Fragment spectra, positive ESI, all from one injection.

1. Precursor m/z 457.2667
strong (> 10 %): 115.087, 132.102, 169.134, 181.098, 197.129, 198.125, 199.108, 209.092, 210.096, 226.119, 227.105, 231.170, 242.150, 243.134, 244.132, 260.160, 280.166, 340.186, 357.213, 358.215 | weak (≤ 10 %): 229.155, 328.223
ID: Ion C21H37N4O7+, likely [M+H]+ of C21H36N4O7; structure open. Estimated probability 0.97. It comes off at 176 s.
Peak assignments: 357.213: C16H29N4O5+ (loss of C5H8O2) | 340.186: C16H26N3O5+ (loss of C5H11NO2) | 328.223: C16H30N3O4+ (loss of C5H7NO3) | 280.166: C14H22N3O3+ (loss of C7H15NO4) | 260.160: C11H22N3O4+ (loss of C10H15NO3) | 243.134: C11H19N2O4+ | 242.150: C11H20N3O3+ | 231.170: C11H23N2O3+ | 229.155: C11H21N2O3+ | 226.119: C10H16N3O3+ | 209.092: C10H13N2O3+ | 199.108: C9H15N2O3+ | 198.125: C9H16N3O2+ | 197.129: C10H17N2O2+ | 181.098: C9H13N2O2+ | 169.134: C9H17N2O+ | 132.102: C6H14NO2+ | 115.087: C5H11N2O+

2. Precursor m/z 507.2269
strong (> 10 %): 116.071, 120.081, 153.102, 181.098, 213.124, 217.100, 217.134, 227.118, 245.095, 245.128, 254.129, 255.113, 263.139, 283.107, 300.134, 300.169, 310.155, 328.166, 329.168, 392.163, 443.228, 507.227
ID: Ion C24H35N4O6S+, likely [M+H]+ of C24H34N4O6S; structure open. Estimated probability 0.95. It comes off at 178 s.
Candidates for C24H34N4O6S [M+H]+, with the chance of each: CS(=O)CCC(N)C(=O)N1CCCC1C(=O)NC(Cc1ccccc1)C(=O)N1CCCC1C(=O)O (in silico): 0.11 | other: 0.89
Peak assignments: 507.227: precursor | 300.169: C17H22N3O2+ | 263.139: C14H19N2O3+ | 254.129: C15H16N3O+ | 245.128: C14H17N2O2+ | 217.134: C13H17N2O+ | 213.124: C10H17N2O3+ | 181.098: C9H13N2O2+ | 153.102: C8H13N2O+ | 120.081: C8H10N+ | 116.071: C5H10NO2+

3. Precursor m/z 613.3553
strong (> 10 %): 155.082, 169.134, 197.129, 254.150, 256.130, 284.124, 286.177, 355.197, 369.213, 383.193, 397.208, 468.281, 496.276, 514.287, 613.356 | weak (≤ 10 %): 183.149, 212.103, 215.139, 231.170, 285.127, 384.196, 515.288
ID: Ion C28H49N6O9+, likely [M+H]+ of C28H48N6O9; structure open. Estimated probability 0.93. It comes off at 187 s.
Peak assignments: 613.356: precursor | 514.287: C23H40N5O8+ (loss of C5H9NO) | 496.276: C23H38N5O7+ (loss of C5H11NO2) | 286.177: C13H24N3O4+ | 284.124: C12H18N3O5+ | 256.130: C11H18N3O4+ | 254.150: C12H20N3O3+ | 231.170: C11H23N2O3+ | 215.139: C10H19N2O3+ | 212.103: C9H14N3O3+ | 197.129: C10H17N2O2+ | 183.149: C10H19N2O+ | 169.134: C9H17N2O+ | 155.082: C7H11N2O2+

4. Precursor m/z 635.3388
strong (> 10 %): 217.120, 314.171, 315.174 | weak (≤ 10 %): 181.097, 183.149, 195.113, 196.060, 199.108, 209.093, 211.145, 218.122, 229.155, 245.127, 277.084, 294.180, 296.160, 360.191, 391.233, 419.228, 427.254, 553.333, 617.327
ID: Ion C30H47N6O9+, likely [M+H]+ of C30H46N6O9; structure open. Estimated probability 0.91. It comes off at 189 s.
Candidates for C30H46N6O9 [M+H]+, with the chance of each: CC(C)CC(NC(=O)C1CCCN1C(=O)C1CCC(=O)N1)C(=O)N1CCCC1C(=O)N1CCCC1C(=O)NC(C(=O)O)C(C)O (in silico): 0.13 | CCC(C)C(NC(=O)C1CCCN1C(=O)C1CCC(=O)N1)C(=O)N1CCCC1C(=O)N1CCCC1C(=O)NC(C(=O)O)C(C)O (in silico): 0.03 | other: 0.84
Peak assignments: 314.171: C14H24N3O5+ | 296.160: C14H22N3O4+ | 229.155: C11H21N2O3+ | 211.145: C11H19N2O2+ | 195.113: C10H15N2O2+ | 183.149: C10H19N2O+

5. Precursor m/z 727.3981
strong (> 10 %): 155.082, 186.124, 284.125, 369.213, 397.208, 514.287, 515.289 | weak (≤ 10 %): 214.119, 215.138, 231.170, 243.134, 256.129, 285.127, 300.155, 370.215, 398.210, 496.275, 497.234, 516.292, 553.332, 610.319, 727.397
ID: Ion C32H55N8O11+, likely [M+H]+ of C32H54N8O11; structure open. Class: Carboxylic acids and derivatives. Estimated probability 0.93. It comes off at 190 s.
Candidates for C32H54N8O11 [M+H]+, with the chance of each: CCC(C)C(NC(=O)C(CCC(=O)O)NC(=O)CNC(=O)C1CCCN1C(=O)C(NC(=O)C(N)CC(N)=O)C(C)C)C(=O)NC(C(=O)O)C(C)C (in silico): 0.08 | CC(C)CC(NC(=O)C(CCC(=O)O)NC(=O)CNC(=O)C1CCCN1C(=O)C(NC(=O)C(N)CC(N)=O)C(C)C)C(=O)NC(C(=O)O)C(C)C (in silico): 0.03 | other: 0.89
Peak assignments: 727.397: precursor | 214.119: C9H16N3O3+ | 186.124: C8H16N3O2+ | 155.082: C7H11N2O2+

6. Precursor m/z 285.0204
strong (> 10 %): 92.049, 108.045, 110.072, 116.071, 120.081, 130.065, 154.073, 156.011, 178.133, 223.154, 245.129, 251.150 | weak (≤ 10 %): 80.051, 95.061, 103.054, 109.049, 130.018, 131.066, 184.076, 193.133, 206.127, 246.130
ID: Ion C10H10ClN4O2S+, likely [M+H]+ of C10H9ClN4O2S; structure open. Estimated probability 0.93. It comes off at 197 s.
Candidates for C10H9ClN4O2S [M+H]+, with the chance of each: Sulfaclozine, Nc1ccc(S(=O)(=O)Nc2cncc(Cl)n2)cc1: 0.13 | Sulfachloropyridazine, Nc1ccc(S(=O)(=O)Nc2ccc(Cl)nn2)cc1: 0.12 | sulfachlorpyrazine, Nc1ccc(S(=O)(=O)Nc2cnc(Cl)cn2)cc1: 0.04 | other: 0.71
Peak assignments: 156.011: C6H6NO2S+ (loss of C4H4ClN3) | 130.065: C9H8N+ (loss of CH2ClN3O2S) | 120.081: C8H10N+ (loss of C2ClN3O2S) | 110.072: C5H8N3+ (loss of C5H2ClNO2S) | 108.045: C6H6NO+ (loss of C4H4ClN3OS) | 103.054: C8H7+ (loss of C2H3ClN4O2S) | 95.061: C5H7N2+ (loss of C5H3ClN2O2S) | 92.049: C6H6N+ (loss of C4H4ClN3O2S) | 80.051: C5H6N+

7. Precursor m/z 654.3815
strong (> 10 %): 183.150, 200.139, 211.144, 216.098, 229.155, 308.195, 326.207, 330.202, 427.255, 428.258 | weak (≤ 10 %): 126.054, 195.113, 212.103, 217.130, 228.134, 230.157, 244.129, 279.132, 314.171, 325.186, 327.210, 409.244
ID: Ion C30H52N7O9+, likely [M+H]+ of C30H51N7O9; structure open. Estimated probability 0.97. It comes off at 203 s.
Candidates for C30H51N7O9 [M+H]+, with the chance of each: CCC(C)C(NC(=O)C(N)CC(N)=O)C(=O)N1CCCC1C(=O)N1CCCC1C(=O)NC(CC(C)C)C(=O)NC(C(=O)O)C(C)O: 0.18 | CC(C)CC(NC(=O)C1CCCN1C(=O)C1CCCN1C(=O)C(CC(C)C)NC(=O)C(N)CC(N)=O)C(=O)NC(C(=O)O)C(C)O: 0.07 | CC(C)CC(N)C(=O)NC(CC(N)=O)C(=O)N1CCCC1C(=O)N1CCCC1C(=O)NC(CC(C)C)C(=O)NC(C(=O)O)C(C)O (in silico): 0.03 | other: 0.72
Peak assignments: 229.155: C11H21N2O3+ | 228.134: C10H18N3O3+ | 217.130: C8H17N4O3+ | 212.103: C9H14N3O3+ | 211.144: C11H19N2O2+ | 200.139: C9H18N3O2+ | 195.113: C10H15N2O2+ | 183.150: C10H19N2O+ | 126.054: C6H8NO2+

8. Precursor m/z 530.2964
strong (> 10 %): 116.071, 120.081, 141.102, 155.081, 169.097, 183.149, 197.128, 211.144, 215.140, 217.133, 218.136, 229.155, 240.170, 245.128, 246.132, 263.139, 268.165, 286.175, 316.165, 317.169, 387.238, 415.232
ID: Ion C27H40N5O6+, likely [M+H]+ of C27H39N5O6; structure open. Estimated probability 0.99. It comes off at 204 s.
Candidates for C27H39N5O6 [M+H]+, with the chance of each: CC(NC(=O)C1CCCN1C(=O)C(N)Cc1ccccc1)C(=O)NC(C(=O)N1CCCC1C(=O)O)C(C)C (in silico): 0.13 | other: 0.87
Peak assignments: 415.232: C22H31N4O4+ (loss of C5H9NO2) | 387.238: C21H31N4O3+ (loss of C6H9NO3) | 268.165: C13H22N3O3+ | 263.139: C14H19N2O3+ | 245.128: C14H17N2O2+ | 240.170: C12H22N3O2+ | 229.155: C11H21N2O3+ | 217.133: C13H17N2O+ | 215.140: C10H19N2O3+ | 211.144: C11H19N2O2+ | 197.128: C10H17N2O2+ | 183.149: C10H19N2O+ | 169.097: C8H13N2O2+ | 155.081: C7H11N2O2+ | 141.102: C7H13N2O+ | 120.081: C8H10N+ | 116.071: C5H10NO2+

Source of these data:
Source given for the study: environmental samples
Mass spectrometer: maXis
Preparation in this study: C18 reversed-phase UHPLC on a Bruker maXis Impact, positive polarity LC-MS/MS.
Material: bacterial isolate
Setting: cave
Project: Cave Bacteria Metabolic Profiling
Tags: Cave Bacteria
